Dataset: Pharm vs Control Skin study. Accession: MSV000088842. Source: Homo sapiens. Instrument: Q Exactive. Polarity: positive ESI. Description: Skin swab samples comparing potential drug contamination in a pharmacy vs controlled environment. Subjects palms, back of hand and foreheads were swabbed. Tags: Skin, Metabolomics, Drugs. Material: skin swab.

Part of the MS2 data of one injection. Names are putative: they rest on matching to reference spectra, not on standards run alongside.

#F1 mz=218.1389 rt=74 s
strong (>30%): 183.1017 [C10H15O3+]
medium (5-30%): 99.0442 [C5H7O2+] 123.0804 [C8H11O+] 127.0753 [C7H11O2+] 137.0963 [C9H13O+] 141.0912 [C8H13O2+] 155.1068 [C9H15O2+] 165.0912 [C10H13O2+]
weak (<5%): 71.0496 93.0700 95.0857 119.0856 125.0597 147.0803
-> C10H20NO4+; most likely C10H16O4 as [M+NH4]+. No structure assigned. Estimated probability 0.99.
Possible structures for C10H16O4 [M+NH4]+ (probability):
6,9-dioxo-decanoic acid, CC(=O)CCC(=O)CCCCC(=O)O, p=22%
not listed, p=78%

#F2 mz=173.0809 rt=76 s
strong (>30%): 81.0701 [C6H9+] 109.0649 [C7H9O+] 127.0754 [C7H11O2+] 137.0598 [C8H9O2+]
medium (5-30%): 85.0649 [C5H9O+] 93.0699 [C7H9+] 95.0857 [C7H11+] 97.0649 [C6H9O+] 99.0441 [C5H7O2+] 111.0441 [C6H7O2+] 155.0705 [C8H11O3+] 155.1064 173.0817 [C8H13O4+ (precursor)]
weak (<5%): 83.0493 [C5H7O+]
-> Ion formula C8H13O4+; adduct and structure open. Estimated probability 1.00.

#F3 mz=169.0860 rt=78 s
strong (>30%): 95.0856 [C7H11+] 109.0285 [C6H5O2+] 109.0650 [C7H9O+] 123.0805 [C8H11O+] 141.0546 [C7H9O3+]
medium (5-30%): 67.0546 [C5H7+] 79.0544 [C6H7+] 81.0701 [C6H9+] 105.0700 [C8H9+] 111.0440 [C6H7O2+] 125.0599 [C7H9O2+] 126.0311 [C6H6O3+•] 151.0755 [C9H11O2+] 169.0862 [C9H13O3+ (precursor)]
-> Ion formula C9H13O3+; adduct and structure open. Estimated probability 1.00.

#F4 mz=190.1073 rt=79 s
strong (>30%): 137.0598 [C8H9O2+] 155.0703 [C8H11O3+] 173.0810 [C8H13O4+]
medium (5-30%): 55.0184 [C3H3O+] 72.0810 78.0782 78.0822 81.0703 [C6H9+] 87.9003 109.0649 [C7H9O+] 111.0437 [C6H7O2+] 127.0755 [C7H11O2+]
-> Ion formula C8H16NO4+; adduct and structure open. Estimated probability 1.00.

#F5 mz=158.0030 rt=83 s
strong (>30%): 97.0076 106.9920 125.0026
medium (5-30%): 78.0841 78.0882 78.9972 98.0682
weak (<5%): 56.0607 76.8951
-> Unassigned.

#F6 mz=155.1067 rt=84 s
strong (>30%): 67.0546 [C5H7+] 71.0495 [C4H7O+] 93.0699 [C7H9+] 95.0492 [C6H7O+] 95.0855 [C7H11+] 97.0650 [C6H9O+] 99.0442 [C5H7O2+] 109.0652 [C7H9O+] 109.1013 [C8H13+] 137.0962 [C9H13O+] 155.1068 [C9H15O2+ (precursor)]
medium (5-30%): 81.0701 [C6H9+] 85.0649 [C5H9O+] 140.0466
-> Ion formula C9H15O2+; adduct and structure open. Possibly formed in the source. Estimated probability 1.00.

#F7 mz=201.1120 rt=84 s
strong (>30%): 99.0441 [C5H7O2+] 183.1018 [C10H15O3+]
medium (5-30%): 71.0495 [C4H7O+] 81.0701 [C6H9+] 95.0856 [C7H11+] 119.0856 [C9H11+] 123.0804 [C8H11O+] 125.0597 [C7H9O2+] 127.0755 [C7H11O2+] 137.0962 [C9H13O+] 141.0911 [C8H13O2+] 147.0807 [C10H11O+] 155.1068 [C9H15O2+] 165.0912 [C10H13O2+]
-> C10H17O4+; most likely C10H16O4 as [M+H]+. No structure assigned. Estimated probability 0.92.
Possible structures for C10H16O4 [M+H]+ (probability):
6,9-dioxo-decanoic acid, CC(=O)CCC(=O)CCCCC(=O)O, p=31%
not listed, p=69%

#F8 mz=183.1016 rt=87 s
strong (>30%): 93.0700 [C7H9+] 95.0856 [C7H11+] 97.0649 [C6H9O+] 99.0441 [C5H7O2+] 123.0805 [C8H11O+] 125.0598 [C7H9O2+] 133.0285 137.0962 [C9H13O+] 165.0912 [C10H13O2+] 183.1017 [C10H15O3+ (precursor)]
medium (5-30%): 109.1013 [C8H13+] 119.0856 [C9H11+] 147.0805 [C10H11O+] 155.1067 [C9H15O2+]
-> Ion formula C10H15O3+; adduct and structure open. Possibly formed in the source. Estimated probability 1.00.

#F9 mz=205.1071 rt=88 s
strong (>30%): 123.0805 [C8H11O+] 151.0757 [C9H11O2+]
medium (5-30%): 78.0869 78.0908 79.0545 [C6H7+] 81.0700 [C6H9+] 95.0857 [C7H11+] 105.0698 [C8H9+] 141.0908 [C8H13O2+] 156.9860 169.0856 [C9H13O3+] 187.0961 [C9H15O4+]
weak (<5%): 64.9181
-> C9H17O5+; most likely C9H16O5 as [M+H]+. No structure assigned. Estimated probability 0.95.

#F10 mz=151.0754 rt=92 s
strong (>30%): 109.0648 [C7H9O+] 123.0805 [C8H11O+]
medium (5-30%): 79.0546 [C6H7+] 81.0703 [C6H9+] 93.0700 [C7H9+] 95.0856 [C7H11+] 100.0244 105.0704 [C8H9+] 128.0194 133.0649 [C9H9O+] 151.0753 [C9H11O2+ (precursor)]
weak (<5%): 95.0493 [C6H7O+] 107.0857 [C8H11+] 109.0287 [C6H5O2+]
-> Ion formula C9H11O2+; adduct and structure open. Estimated probability 1.00.

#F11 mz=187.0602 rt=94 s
strong (>30%): 123.0806 127.0390 [C6H7O3+] 155.0340 [C7H7O4+]
medium (5-30%): 81.0701 [C6H9+] 95.0857 99.0804 [C6H11O+] 105.0700 109.0286 [C6H5O2+] 109.0649 [C7H9O+] 127.0755 141.0547 [C7H9O3+] 141.0910 151.0754 169.0857
-> C8H11O5+; most likely C8H10O5 as [M+H]+. No structure assigned. Estimated probability 0.82.
Possible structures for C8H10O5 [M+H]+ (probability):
methyl 2-(3-methoxy-5-oxo-2H-furan-2-yl)acetate, COC(=O)CC1OC(=O)C=C1OC, p=18%
not listed, p=82%

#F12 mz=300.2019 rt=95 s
strong (>30%): 89.0598 [C4H9O2+] 133.0860 [C6H13O3+]
medium (5-30%): 64.0701 126.0435 128.9613 140.0147 177.1125 235.1573 283.1753 [C12H27O7+]
weak (<5%): 61.9629
-> C12H26O7, seen as [M+NH4]+; assigned to Hexaethylene glycol, OCCOCCOCCOCCOCCOCCO. Class: Organooxygen compounds. Estimated probability 0.92.
Possible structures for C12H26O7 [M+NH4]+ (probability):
Hexaethylene glycol, OCCOCCOCCOCCOCCOCCO, p=92%
not listed, p=8%

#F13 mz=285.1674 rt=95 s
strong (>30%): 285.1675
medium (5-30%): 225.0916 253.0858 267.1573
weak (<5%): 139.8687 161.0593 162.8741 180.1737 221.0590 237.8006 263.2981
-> Unknown.

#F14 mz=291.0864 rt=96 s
strong (>30%): 123.0441 [C7H7O2+] 139.0390 [C7H7O3+]
medium (5-30%): 147.0441 [C9H7O2+] 165.0546 [C9H9O3+] 207.0656 291.0869 [C15H15O6+ (precursor)]
weak (<5%): 95.0494 108.8517 110.0086 161.0601 [C10H9O2+] 235.1060 254.2853 272.1637 288.0400
-> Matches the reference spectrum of epicatechin. Formula C15H14O6, ion [M+H]+, structure Oc1cc(O)c2c(c1)OC(c1ccc(O)c(O)c1)C(O)C2. Alternative with the same formula: 3`,4,4`,5,7-Pentahydroxyflavan (Oc1cc(O)c2c(c1)OC(c1ccc(O)c(O)c1)CC2O). Class: Flavonoids.

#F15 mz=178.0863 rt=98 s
strong (>30%): 160.0759 [C10H10NO+] 178.0864 [C10H12NO2+ (precursor)]
medium (5-30%): 132.0808 [C9H10N+] 134.0964 [C9H12N+]
weak (<5%): 65.9645 117.0573 144.8954
-> C10H12NO2+; most likely C10H11NO2 as [M+H]+. No structure assigned. Estimated probability 0.89.
Possible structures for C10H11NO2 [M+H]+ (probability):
CN1CC23CC1C=CC2=CC(=O)O3, p=6%
3-(methylaminomethyl)-3H-2-benzofuran-1-one, CNCC1OC(=O)c2ccccc21, p=6%
not listed, p=88%

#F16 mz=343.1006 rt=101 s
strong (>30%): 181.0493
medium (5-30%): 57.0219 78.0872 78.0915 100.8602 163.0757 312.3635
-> Unassigned.

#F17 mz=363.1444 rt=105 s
strong (>30%): 167.0704 [C9H11O3+]
medium (5-30%): 78.0927 123.0442 [C7H7O2+] 181.0504 [C9H9O4+] 312.3859
weak (<5%): 52.9870 193.0484
-> C19H23O7+; most likely C19H22O7 as [M+H]+. No structure assigned. Estimated probability 0.97.

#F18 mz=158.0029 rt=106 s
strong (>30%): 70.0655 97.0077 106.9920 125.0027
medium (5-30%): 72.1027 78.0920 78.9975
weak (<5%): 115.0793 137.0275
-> Unknown.

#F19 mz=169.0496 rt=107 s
strong (>30%): 109.0285 [C6H5O2+] 141.0547 [C7H9O3+] 169.0497 [C8H9O4+ (precursor)]
medium (5-30%): 81.0337 [C5H5O+] 81.0701 [C6H9+] 109.0649 111.0441 [C6H7O2+] 126.0312 [C6H6O3+•]
weak (<5%): 95.0855 111.0077 123.0805 141.0908 151.0760 154.0262
-> Ion formula C8H9O4+; adduct and structure open. Estimated probability 1.00.

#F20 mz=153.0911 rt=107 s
strong (>30%): 95.0492 [C6H7O+]
medium (5-30%): 65.0390 [C5H5+] 72.0811 93.0335 [C6H5O+] 93.0701 [C7H9+] 107.0855 [C8H11+] 111.0441 [C6H7O2+] 111.0807 [C7H11O+] 125.0599 [C7H9O2+] 153.0911 [C9H13O2+ (precursor)]
weak (<5%): 78.0914 107.0490 109.0650 135.0804 [C9H11O+]
-> Ion formula C9H13O2+; adduct and structure open. Estimated probability 1.00.

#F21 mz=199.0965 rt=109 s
strong (>30%): 93.0700 [C7H9+] 95.0492 [C6H7O+] 99.0441 [C5H7O2+] 111.0805 [C7H11O+] 135.0804 [C9H11O+] 139.0755 [C8H11O2+] 140.0470 [C7H8O3+•] 163.0753 [C10H11O2+] 181.0861 [C10H13O3+]
medium (5-30%): 97.0648 [C6H9O+] 107.0854 [C8H11+] 123.0440 [C7H7O2+] 153.0911 [C9H13O2+] 155.0710 [C8H11O3+]
-> C10H15O4+; most likely C10H14O4 as [M+H]+. No structure assigned. Estimated probability 0.85.

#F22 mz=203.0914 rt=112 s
strong (>30%): 139.0754 [C8H11O2+]
medium (5-30%): 93.0700 [C7H9+] 111.0808 [C7H11O+] 167.0706 [C9H11O3+]
weak (<5%): 55.0182 79.0546 83.0857 95.0857 107.0858 [C8H11+] 121.0650 [C8H9O+] 121.1012 125.0603 153.0917 196.8337
-> Ion formula C9H15O5+; adduct and structure open. Estimated probability 1.00.

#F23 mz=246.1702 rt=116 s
strong (>30%): 95.0492 [C6H7O+] 99.0443 [C5H7O2+] 153.0912 [C9H13O2+] 211.0969
medium (5-30%): 78.0985 109.0653 [C7H9O+] 119.0855 [C9H11+] 123.0809 [C8H11O+] 135.0810 [C9H11O+] 147.0812 [C10H11O+] 151.1125 [C10H15O+] 169.1232 [C10H17O2+] 193.0868 211.1334 [C12H19O3+]
-> C12H24NO4+; most likely C12H20O4 as [M+NH4]+. No structure assigned. Estimated probability 0.95.
Possible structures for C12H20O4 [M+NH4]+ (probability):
CC(=O)CCC(=O)CCCCCCC(=O)O (in silico), p=11%
not listed, p=89%

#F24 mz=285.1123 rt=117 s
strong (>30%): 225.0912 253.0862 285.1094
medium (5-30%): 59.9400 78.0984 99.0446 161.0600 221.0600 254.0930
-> No annotation.

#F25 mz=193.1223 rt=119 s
strong (>30%): 59.0496 [C3H7O+] 105.0700 [C8H9+] 133.0648 [C9H9O+] 133.1014 [C10H13+] 135.0805 [C9H11O+] 161.0600
medium (5-30%): 93.0698 [C7H9+] 107.0853 [C8H11+] 147.0807 [C10H11O+] 147.1184 151.1131 165.0548 175.1115 [C12H15O+] 193.1224 [C12H17O2+ (precursor)]
-> Ion formula C12H17O2+; adduct and structure open. Estimated probability 0.99.

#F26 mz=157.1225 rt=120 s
strong (>30%): 69.0703 [C5H9+] 71.0494 [C4H7O+] 97.0649 [C6H9O+] 111.0805 [C7H11O+] 121.1014 [C9H13+] 139.0756
medium (5-30%): 55.0184 [C3H3O+] 55.0548 [C4H7+] 78.1045 83.0857 [C6H11+] 93.0700 [C7H9+] 95.0855 [C7H11+] 99.0804 [C6H11O+] 139.1118 [C9H15O+]
-> C9H17O2+; most likely C9H16O2 as [M+H]+. No structure assigned. Estimated probability 0.98.
Possible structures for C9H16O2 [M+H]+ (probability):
2-methyloctane-4,5-dione, CCCC(=O)C(=O)CC(C)C, p=8%
4-Hydroxynonenal, CCCCCC(O)C=CC=O, p=4%
not listed, p=88%

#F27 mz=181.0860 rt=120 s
strong (>30%): 95.0492 [C6H7O+] 99.0442 [C5H7O2+] 135.0805 [C9H11O+] 163.0755 [C10H11O2+] 181.0860 [C10H13O3+ (precursor)]
medium (5-30%): 93.0699 [C7H9+] 97.0650 [C6H9O+] 107.0855 [C8H11+] 111.0804 [C7H11O+] 117.0700 [C9H9+] 121.0651 [C8H9O+] 123.0805 [C8H11O+] 139.0754 [C8H11O2+] 153.0912 [C9H13O2+]
-> Ion formula C10H13O3+; adduct and structure open. Possibly formed in the source. Estimated probability 1.00.

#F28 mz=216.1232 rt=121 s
strong (>30%): 181.0861 [C10H13O3+]
medium (5-30%): 95.0492 [C6H7O+] 99.0442 [C5H7O2+] 135.0806 [C9H11O+] 139.0755 [C8H11O2+] 163.0755 [C10H11O2+] 199.0966 [C10H15O4+]
weak (<5%): 93.0702 97.0648 111.0804 [C7H11O+] 121.0651 153.0912 198.1494
-> Ion formula C10H18NO4+; adduct and structure open. Estimated probability 1.00.

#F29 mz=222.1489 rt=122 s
strong (>30%): 87.0442 [C4H7O2+] 136.1123 [C9H14N+] 222.1490 [C13H20NO2+ (precursor)]
medium (5-30%): 151.0754 [C9H11O2+]
weak (<5%): 118.0743 121.8856 124.0148 162.9588 178.1226
-> Ion formula C13H20NO2+; adduct and structure open. Estimated probability 1.00.

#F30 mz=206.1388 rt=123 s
strong (>30%): 143.1069 [C8H15O2+] 171.1018 [C9H15O3+]
medium (5-30%): 63.0524 71.0494 [C4H7O+] 78.9578 81.0704 [C6H9+] 124.0837 125.0963 [C8H13O+] 152.0790
-> C9H20NO4+; most likely C9H16O4 as [M+NH4]+. No structure assigned. Estimated probability 0.98.
Possible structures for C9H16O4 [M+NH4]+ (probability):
2-hydroxy-7-methyl-6-oxooctanoic acid, CC(C)C(=O)CCCC(O)C(=O)O, p=5%
2-propan-2-ylhexanedioic acid, CC(C)C(CCCC(=O)O)C(=O)O, p=5%
Azelaic acid, O=C(O)CCCCCCCC(=O)O, p=4%
2-hydroxy-3-methyl-3-(oxolan-2-yl)butanoic acid, CC(C)(C1CCCO1)C(O)C(=O)O, p=3%
2-hydroxy-5-methyl-2-(2-oxoethyl)hexanoic acid, CC(C)CCC(O)(CC=O)C(=O)O, p=3%
not listed, p=80%

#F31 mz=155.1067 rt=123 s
strong (>30%): 67.0547 [C5H7+] 81.0704 [C6H9+] 95.0492 [C6H7O+] 95.0856 [C7H11+] 97.0648 [C6H9O+] 109.0649 [C7H9O+] 109.1012 [C8H13+] 155.1070 [C9H15O2+ (precursor)]
medium (5-30%): 71.0497 [C4H7O+] 99.0442 [C5H7O2+] 111.0806 [C7H11O+] 113.9637 137.0600 140.0469
-> Ion formula C9H15O2+; adduct and structure open. Estimated probability 1.00.

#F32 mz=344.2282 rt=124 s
strong (>30%): 89.0599 [C4H9O2+] 133.0861 [C6H13O3+]
medium (5-30%): 177.1122 [C8H17O4+] 181.0496 182.0533 327.2019 [C14H31O8+]
weak (<5%): 87.0443 199.9382 206.9647 221.1382 239.1479 283.1756 287.8207
-> C14H30O8, seen as [M+NH4]+; assigned to heptaethylene glycol, OCCOCCOCCOCCOCCOCCOCCO. Class: Organooxygen compounds. Estimated probability 0.96.
Possible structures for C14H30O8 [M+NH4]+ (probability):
heptaethylene glycol, OCCOCCOCCOCCOCCOCCOCCO, p=96%
not listed, p=4%

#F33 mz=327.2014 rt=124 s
strong (>30%): 89.0598 [C4H9O2+] 133.0860 [C6H13O3+]
medium (5-30%): 78.0968 78.1007 177.1123 [C8H17O4+]
weak (<5%): 51.9770 64.9686 87.0442 [C4H7O2+] 193.9156 280.0571 283.1764 [C12H27O7+]
-> C14H30O8, seen as [M+H]+; assigned to heptaethylene glycol, OCCOCCOCCOCCOCCOCCOCCO. Class: Organooxygen compounds. Estimated probability 0.97.
Possible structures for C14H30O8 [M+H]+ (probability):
heptaethylene glycol, OCCOCCOCCOCCOCCOCCOCCO, p=97%
not listed, p=3%
